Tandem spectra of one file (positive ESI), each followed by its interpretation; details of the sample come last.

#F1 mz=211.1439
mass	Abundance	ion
211.144	100.0	C11H19N2O2+ (precursor)
86.096	22.4	C5H12N+
183.142	5.5
154.071	4.8
98.061	3.8	C5H8NO+
168.135	3.1	C10H18NO+ (loss of HNCO)
95.084	3.0	C7H11+
156.159	2.6
170.189	2.2
165.131	2.0
209.135	2.0
155.076	1.6
155.160	1.4
168.076	1.4
192.041	1.2
137.095	1.2	C9H13O+ (loss of C2H6N2O)
Identity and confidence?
Ion formula C11H19N2O2+; adduct and structure open. RT 7.5 min.
Structure candidates for C11H18N2O2 [M+H]+, most likely first: Cyclo(proline-leucine), CC(C)CC1NC(=O)C2CCCN2C1=O: 0.06 | CCCCC1NC(=O)C2CCCN2C1=O: 0.06 | not listed: 0.88

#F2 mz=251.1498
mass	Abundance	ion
251.148	100.0	C12H19N4O2+ (precursor)
110.070	40.1	C5H8N3+
223.153	15.0	C11H19N4O+ (loss of CO)
166.056	10.1
86.099	9.4
82.052	7.0
211.140	7.0	C11H19N2O2+ (loss of CN2)
138.065	6.0	C6H8N3O+
190.138	6.0
233.134	5.8
205.145	5.1	C11H17N4+ (loss of CH2O2)
177.905	4.8
140.044	4.6	C5H6N3O2+
166.135	4.4
207.120	4.1
110.138	3.9
95.059	3.8	C5H7N2+
121.059	3.8
159.100	3.6
163.122	3.6	C10H15N2+ (loss of C2H4N2O2)
232.149	3.6
138.046	3.4
225.104	3.4
234.127	3.4
178.132	2.9	C10H16N3+ (loss of C2H3NO2)
206.126	2.9	C11H16N3O+ (loss of CH3NO)
100.079	2.7
184.107	2.7	C8H14N3O2+ (loss of C4H5N)
Annotation?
Ion C12H19N4O2+, likely [M+H]+ of C12H18N4O2; structure open. Likely class: Carboxylic acids and derivatives. RT 8.5 min.
Structure candidates, most likely first: Histidinyl-Isoleucine, CCC(C)C(NC(=O)C(N)Cc1c[nH]cn1)C(=O)O as [M+H-H2O]+: 0.08 | Cyclo(histidyl-leucyl), CC(C)CC1NC(=O)C(Cc2cnc[nH]2)NC1=O as [M+H]+: 0.06 | not listed: 0.86

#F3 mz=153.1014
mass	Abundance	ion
153.101	100.0	C8H13N2O+ (precursor)
123.090	48.3	C7H11N2+ (loss of CH2O)
135.089	41.1	C8H11N2+ (loss of H2O)
121.075	8.9	C7H9N2+ (loss of CH4O)
136.072	5.8
119.017	5.1
122.085	4.5
134.060	4.5
110.084	3.7
129.002	3.6
131.979	3.6
126.074	3.0
107.057	2.3
Identity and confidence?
Ion C8H13N2O+, likely [M+H]+ of C8H12N2O; structure open. RT 10.9 min.
Structure candidates for C8H12N2O [M+H]+, most likely first: 2-(3,6-dimethylpyrazin-2-yl)ethanol, Cc1cnc(C)c(CCO)n1: 0.30 | 2-(5,6-dimethylpyrazin-2-yl)ethanol, Cc1ncc(CCO)nc1C: 0.07 | Cc1cnc(CCO)c(C)n1 (in silico): 0.06 | not listed: 0.57

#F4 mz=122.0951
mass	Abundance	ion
105.069	100.0	C8H9+ (loss of NH3)
122.094	35.8
106.071	13.7
80.049	9.6	C5H6N+ (loss of C3H6)
103.053	9.6
91.052	9.2	C7H7+ (loss of CH5N)
117.954	7.1
Best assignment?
Ion formula C8H12N+; adduct and structure open. RT 10.9 min.

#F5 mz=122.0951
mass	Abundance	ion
105.069	100.0	C8H9+ (loss of NH3)
122.094	19.4	C8H12N+ (precursor)
106.072	15.1
79.053	13.0	C6H7+ (loss of C2H5N)
Which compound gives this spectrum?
Ion formula C8H12N+; adduct and structure open. Likely class: Benzene and substituted derivatives. RT 11.8 min.

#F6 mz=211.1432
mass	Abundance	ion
211.143	100.0	C11H19N2O2+ (precursor)
86.094	11.9	C5H12N+
183.147	10.2	C10H19N2O+ (loss of CO)
138.125	6.4	C9H16N+ (loss of C2H3NO2)
154.078	3.6
84.959	2.3
166.120	2.1	C10H16NO+ (loss of CH3NO)
98.057	2.0	C5H8NO+
87.099	1.4
184.153	1.4
162.103	1.4
144.000	1.2
169.099	1.2
189.080	1.2
128.087	1.1
115.093	1.0
125.066	1.0
127.077	1.0
139.126	0.9
165.982	0.9
168.133	0.9
149.017	0.9
162.006	0.9
192.093	0.9
147.942	0.9
149.942	0.9
167.152	0.9	C10H19N2+ (loss of CO2)
197.123	0.9
What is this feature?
Ion formula C11H19N2O2+; adduct and structure open. Likely class: Carboxylic acids and derivatives. RT 12.6 min.
Structure candidates for C11H18N2O2 [M+H]+, most likely first: Cyclo(proline-leucine), CC(C)CC1NC(=O)C2CCCN2C1=O: 0.20 | CCCCC1NC(=O)C2CCCN2C1=O: 0.04 | not listed: 0.76

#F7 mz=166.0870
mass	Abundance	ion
120.079	100.0	C8H10N+ (loss of CH2O2)
124.084	31.1
95.059	12.7
122.064	8.6
103.055	7.6	C8H7+ (loss of CH5NO2)
80.950	6.8
125.087	6.3
150.079	6.1
139.085	5.8
147.094	5.6
121.098	5.1
139.120	4.6
Which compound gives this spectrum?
Ion C9H12NO2+, likely [M+H]+ of C9H11NO2; structure open. RT 8.6 min.
Structure candidates for C9H11NO2 [M+H]+, most likely first: Phenylalanine, NC(Cc1ccccc1)C(=O)O: 0.29 | not listed: 0.71

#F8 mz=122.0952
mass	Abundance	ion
105.068	100.0	C8H9+ (loss of NH3)
122.095	26.4	C8H12N+ (precursor)
106.072	13.5
107.079	6.8
97.027	5.9
79.054	5.7	C6H7+ (loss of C2H5N)
89.007	5.5
113.962	5.3
Annotation?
Ion formula C8H12N+; adduct and structure open. Likely class: Benzene and substituted derivatives. RT 12.7 min.

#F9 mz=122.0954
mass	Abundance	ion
105.068	100.0	C8H9+ (loss of NH3)
122.095	35.5	C8H12N+ (precursor)
106.073	17.4
105.034	5.9
Identity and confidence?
Ion formula C8H12N+; adduct and structure open. RT 11.5 min.

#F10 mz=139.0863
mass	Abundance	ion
139.086	100.0	C7H11N2O+ (precursor)
121.074	29.1	C7H9N2+ (loss of H2O)
96.067	12.9
109.074	12.4	C6H9N2+ (loss of CH2O)
108.070	8.8
112.090	2.8
95.057	2.4
111.083	2.4
80.947	1.8
Annotation?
Ion C7H11N2O+, likely [M+H]+ of C7H10N2O; structure open. RT 11.5 min.
Structure candidates for C7H10N2O [M+H]+, most likely first: 2-(3-methylpyrazin-2-yl)ethanol, Cc1nccnc1CCO: 0.15 | 2-(6-methylpyrazin-2-yl)ethanol, Cc1cncc(CCO)n1: 0.15 | 2-(5-methylpyrazin-2-yl)ethanol, Cc1cnc(CCO)cn1: 0.05 | 3-(2-methyl-1H-imidazol-5-yl)prop-2-en-1-ol, Cc1ncc(C=CCO)[nH]1: 0.03 | not listed: 0.62

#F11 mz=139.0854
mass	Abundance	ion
139.085	100.0	C7H11N2O+ (precursor)
121.075	20.5	C7H9N2+ (loss of H2O)
109.074	10.0	C6H9N2+ (loss of CH2O)
94.062	1.1
122.077	0.9
83.929	0.8
What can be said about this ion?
Ion C7H11N2O+, likely [M+H]+ of C7H10N2O; structure open. RT 10.9 min.
Structure candidates for C7H10N2O [M+H]+, most likely first: 2-(3-methylpyrazin-2-yl)ethanol, Cc1nccnc1CCO: 0.16 | 2-(6-methylpyrazin-2-yl)ethanol, Cc1cncc(CCO)n1: 0.16 | 2-(5-methylpyrazin-2-yl)ethanol, Cc1cnc(CCO)cn1: 0.05 | 3-(2-methyl-1H-imidazol-5-yl)prop-2-en-1-ol, Cc1ncc(C=CCO)[nH]1: 0.03 | not listed: 0.60

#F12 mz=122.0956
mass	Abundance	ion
105.068	100.0	C8H9+ (loss of NH3)
122.095	16.6	C8H12N+ (precursor)
106.077	10.3
112.966	5.4
80.928	4.7
What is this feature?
Ion formula C8H12N+; adduct and structure open. RT 7.3 min.

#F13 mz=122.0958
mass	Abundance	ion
105.070	100.0	C8H9+ (loss of NH3)
122.093	26.3
103.957	7.4
106.071	4.4
Best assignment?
Ion formula C8H12N+; adduct and structure open. RT 7.3 min.

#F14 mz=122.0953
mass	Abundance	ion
105.070	100.0	C8H9+ (loss of NH3)
122.094	52.5	C8H12N+ (precursor)
79.055	16.6	C6H7+ (loss of C2H5N)
106.065	8.7	C7H8N+ (loss of CH4)
105.034	5.8
Annotation?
Ion formula C8H12N+; adduct and structure open. Likely class: Benzene and substituted derivatives. RT 11.8 min.

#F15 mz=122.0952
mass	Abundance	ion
105.069	100.0	C8H9+ (loss of NH3)
122.096	32.8	C8H12N+ (precursor)
106.072	11.1
101.010	6.7
79.053	5.2	C6H7+ (loss of C2H5N)
98.003	4.4
What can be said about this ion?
Ion formula C8H12N+; adduct and structure open. Likely class: Benzene and substituted derivatives. RT 7.3 min.

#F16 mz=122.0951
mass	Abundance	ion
105.068	100.0	C8H9+ (loss of NH3)
122.094	22.1	C8H12N+ (precursor)
88.023	6.6
105.925	4.3
What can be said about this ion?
Ion formula C8H12N+; adduct and structure open. Likely class: Benzene and substituted derivatives. RT 12.8 min.

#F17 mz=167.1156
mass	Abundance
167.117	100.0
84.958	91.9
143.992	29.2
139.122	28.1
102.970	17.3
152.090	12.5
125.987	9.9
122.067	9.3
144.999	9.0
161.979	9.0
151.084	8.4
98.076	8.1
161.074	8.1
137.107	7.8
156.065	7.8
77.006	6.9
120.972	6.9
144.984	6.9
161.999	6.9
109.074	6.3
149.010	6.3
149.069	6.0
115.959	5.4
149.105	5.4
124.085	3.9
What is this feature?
Unknown. RT 12.7 min.

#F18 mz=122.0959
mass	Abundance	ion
105.068	100.0	C8H9+ (loss of NH3)
122.095	35.7	C8H12N+ (precursor)
106.072	6.4
101.007	6.0
Annotation?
Ion formula C8H12N+; adduct and structure open. RT 7.2 min.

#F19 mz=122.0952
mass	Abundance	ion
105.069	100.0	C8H9+ (loss of NH3)
106.070	23.8
122.095	22.1	C8H12N+ (precursor)
103.053	5.4
What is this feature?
Ion formula C8H12N+; adduct and structure open. Likely class: Benzene and substituted derivatives. RT 11.8 min.

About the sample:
Organism or sample type: Escherichia coli
MS platform: maXis 4G
Sample: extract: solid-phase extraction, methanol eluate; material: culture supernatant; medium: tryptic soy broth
Data set: AMG Bloom Attack
Repository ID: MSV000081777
